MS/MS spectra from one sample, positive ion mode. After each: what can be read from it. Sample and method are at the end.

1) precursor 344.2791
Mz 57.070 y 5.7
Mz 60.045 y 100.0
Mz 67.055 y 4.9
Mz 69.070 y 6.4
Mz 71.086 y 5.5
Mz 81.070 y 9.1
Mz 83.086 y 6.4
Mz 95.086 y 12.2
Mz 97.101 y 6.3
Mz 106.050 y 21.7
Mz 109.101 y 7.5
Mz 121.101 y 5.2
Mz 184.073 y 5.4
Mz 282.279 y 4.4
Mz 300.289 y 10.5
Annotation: The ion is C19H38NO4+. Class: Carboxylic acids and derivatives. Estimated probability 1.00. Retention time: 324 s.
Annotated peaks: 300.289 C18H38NO2+ loss of CO2; 282.279 C18H36NO+ loss of CH2O3; 109.101 C8H13+; 106.050 C3H8NO3+; 97.101 C7H13+; 95.086 C7H11+; 83.086 C6H11+; 81.070 C6H9+; 71.086 C5H11+; 69.070 C5H9+; 67.055 C5H7+; 60.045 C2H6NO+; 57.070 C4H9+

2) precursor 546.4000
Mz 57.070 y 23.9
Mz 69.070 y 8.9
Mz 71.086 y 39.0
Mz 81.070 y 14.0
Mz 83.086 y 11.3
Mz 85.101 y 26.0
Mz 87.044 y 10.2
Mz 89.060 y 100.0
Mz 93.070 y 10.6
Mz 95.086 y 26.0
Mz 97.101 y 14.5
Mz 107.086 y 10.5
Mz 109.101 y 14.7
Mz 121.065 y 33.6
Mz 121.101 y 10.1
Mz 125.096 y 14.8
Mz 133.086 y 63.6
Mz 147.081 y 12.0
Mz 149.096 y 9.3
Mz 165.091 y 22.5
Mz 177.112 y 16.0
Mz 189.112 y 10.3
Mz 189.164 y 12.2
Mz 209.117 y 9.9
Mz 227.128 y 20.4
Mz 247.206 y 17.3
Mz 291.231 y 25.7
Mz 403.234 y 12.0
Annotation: C29H56NO8+; most likely C29H52O8 as [M+NH4]+. No structure assigned. Estimated probability 0.99. Retention time: 324 s.
Annotated peaks: 403.234 C20H35O8+ loss of C9H21N; 291.231 C19H31O2+; 247.206 C17H27O+; 227.128 C12H19O4+; 209.117 C12H17O3+; 189.164 C14H21+; 189.112 C9H17O4+; 165.091 C10H13O2+; 149.096 C10H13O+; 147.081 C10H11O+; 121.065 C8H9O+; 109.101 C8H13+; 107.086 C8H11+; 97.101 C7H13+; 95.086 C7H11+; 93.070 C7H9+; 87.044 C4H7O2+; 85.101 C6H13+; 83.086 C6H11+; 81.070 C6H9+; 71.086 C5H11+; 69.070 C5H9+; 57.070 C4H9+
Candidates for C29H52O8 [M+NH4]+, with the chance of each: CCCCCCCCCc1ccc(OCCOCCOCCOCCOCCOCCOCCO)cc1 (43%); other (57%)

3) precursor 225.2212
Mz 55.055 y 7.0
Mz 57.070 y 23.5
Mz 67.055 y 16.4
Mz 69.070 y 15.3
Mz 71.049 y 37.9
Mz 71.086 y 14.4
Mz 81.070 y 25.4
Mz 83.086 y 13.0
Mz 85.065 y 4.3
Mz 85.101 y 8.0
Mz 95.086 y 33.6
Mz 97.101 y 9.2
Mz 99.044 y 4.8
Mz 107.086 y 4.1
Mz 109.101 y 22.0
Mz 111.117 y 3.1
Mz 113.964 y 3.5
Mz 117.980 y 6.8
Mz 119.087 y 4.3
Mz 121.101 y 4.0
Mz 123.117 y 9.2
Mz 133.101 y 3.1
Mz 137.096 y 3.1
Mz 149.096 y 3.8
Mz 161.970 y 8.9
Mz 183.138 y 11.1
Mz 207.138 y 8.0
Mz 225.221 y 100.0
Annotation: The ion is C15H29O+. Estimated probability 1.00. Retention time: 325 s.
Annotated peaks: 225.221 C15H29O+ (precursor); 123.117 C9H15+ loss of C6H14O; 111.117 C8H15+ loss of C7H14O; 109.101 C8H13+ loss of C7H16O; 107.086 C8H11+ loss of C7H18O; 97.101 C7H13+ loss of C8H16O; 95.086 C7H11+ loss of C8H18O; 85.101 C6H13+ loss of C9H16O; 85.065 C5H9O+ loss of C10H20; 83.086 C6H11+ loss of C9H18O; 81.070 C6H9+ loss of C9H20O; 71.086 C5H11+ loss of C10H18O; 71.049 C4H7O+ loss of C11H22; 69.070 C5H9+ loss of C10H20O; 67.055 C5H7+ loss of C10H22O; 57.070 C4H9+ loss of C11H20O; 55.055 C4H7+ loss of C11H22O
Candidates, with the chance of each: pentadec-2-en-4-one, CC=CC(=O)CCCCCCCCCCC as [M+H]+ (8%); 2-hydroxypentadecan-4-one, CCCCCCCCCCCC(=O)CC(C)O as [M+H-H2O]+ (4%); 1-hydroxypentadecan-4-one, CCCCCCCCCCCC(=O)CCCO as [M+H-H2O]+ (3%); pentadec-3-en-2-one, CCCCCCCCCCCC=CC(C)=O as [M+H]+ (3%); other (82%)

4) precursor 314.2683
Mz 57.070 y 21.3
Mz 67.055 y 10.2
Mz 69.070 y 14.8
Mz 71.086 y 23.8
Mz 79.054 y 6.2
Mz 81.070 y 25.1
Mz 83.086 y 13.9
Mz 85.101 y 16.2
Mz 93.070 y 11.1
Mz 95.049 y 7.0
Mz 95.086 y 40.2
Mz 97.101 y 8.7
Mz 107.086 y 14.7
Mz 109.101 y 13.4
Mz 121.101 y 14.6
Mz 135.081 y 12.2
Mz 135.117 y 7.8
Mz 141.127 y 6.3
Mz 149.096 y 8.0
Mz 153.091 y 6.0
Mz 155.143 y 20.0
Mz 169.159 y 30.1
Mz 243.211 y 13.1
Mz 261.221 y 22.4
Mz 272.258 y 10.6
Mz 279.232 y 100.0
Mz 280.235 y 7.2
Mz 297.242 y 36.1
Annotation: The ion is C18H36NO3+. Estimated probability 1.00. Retention time: 326 s.
Annotated peaks: 297.242 C18H33O3+ loss of NH3; 279.232 C18H31O2+ loss of H2O + NH3; 272.258 C16H34NO2+ loss of C2H2O; 261.221 C18H29O+ loss of 2 H2O + NH3; 243.211 C18H27+ loss of H9NO3; 169.159 C11H21O+ loss of C7H15NO2; 155.143 C10H19O+ loss of C8H17NO2; 153.091 C9H13O2+ loss of C9H23NO; 149.096 C10H13O+ loss of C8H23NO2; 141.127 C9H17O+ loss of C9H19NO2; 135.117 C10H15+ loss of C8H21NO3; 109.101 C8H13+; 107.086 C8H11+; 97.101 C7H13+; 95.086 C7H11+; 95.049 C6H7O+; 93.070 C7H9+; 85.101 C6H13+; 83.086 C6H11+; 81.070 C6H9+; 79.054 C6H7+; 71.086 C5H11+; 69.070 C5H9+; 67.055 C5H7+; 57.070 C4H9+

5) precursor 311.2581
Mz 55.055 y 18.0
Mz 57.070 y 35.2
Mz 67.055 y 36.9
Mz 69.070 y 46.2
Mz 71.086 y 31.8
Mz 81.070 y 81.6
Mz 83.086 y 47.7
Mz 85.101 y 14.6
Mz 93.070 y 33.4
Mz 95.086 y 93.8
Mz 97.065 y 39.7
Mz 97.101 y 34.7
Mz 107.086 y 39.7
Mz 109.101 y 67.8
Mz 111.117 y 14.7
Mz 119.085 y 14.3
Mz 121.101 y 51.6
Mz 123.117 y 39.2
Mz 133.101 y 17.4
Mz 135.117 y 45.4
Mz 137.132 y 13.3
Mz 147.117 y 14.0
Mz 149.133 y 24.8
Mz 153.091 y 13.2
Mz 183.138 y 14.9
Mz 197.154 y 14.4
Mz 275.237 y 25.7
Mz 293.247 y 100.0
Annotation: The ion is C19H35O3+. Estimated probability 1.00. Retention time: 326 s.
Annotated peaks: 293.247 C19H33O2+ loss of H2O; 275.237 C19H31O+ loss of 2 H2O; 197.154 C12H21O2+ loss of C7H14O; 183.138 C11H19O2+ loss of C8H16O; 153.091 C9H13O2+ loss of C10H22O; 149.133 C11H17+ loss of C8H18O3; 147.117 C11H15+ loss of C8H20O3; 137.132 C10H17+ loss of C9H18O3; 135.117 C10H15+ loss of C9H20O3; 123.117 C9H15+ loss of C10H20O3; 119.085 C9H11+ loss of C10H24O3; 111.117 C8H15+; 109.101 C8H13+; 107.086 C8H11+; 97.101 C7H13+; 97.065 C6H9O+; 95.086 C7H11+; 93.070 C7H9+; 85.101 C6H13+; 83.086 C6H11+; 81.070 C6H9+; 71.086 C5H11+; 69.070 C5H9+; 67.055 C5H7+; 57.070 C4H9+; 55.055 C4H7+

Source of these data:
Source: Homo sapiens
Instrument: Q Exactive
Study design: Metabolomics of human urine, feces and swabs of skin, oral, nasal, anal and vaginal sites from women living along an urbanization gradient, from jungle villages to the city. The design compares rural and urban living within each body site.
Material: nasal cavity
Method: C18 positive ESI, Q Exactive
Extract: ethanol-water (9:1)
Clinical group: healthy
Title: Amerindians UrbanizationGradient
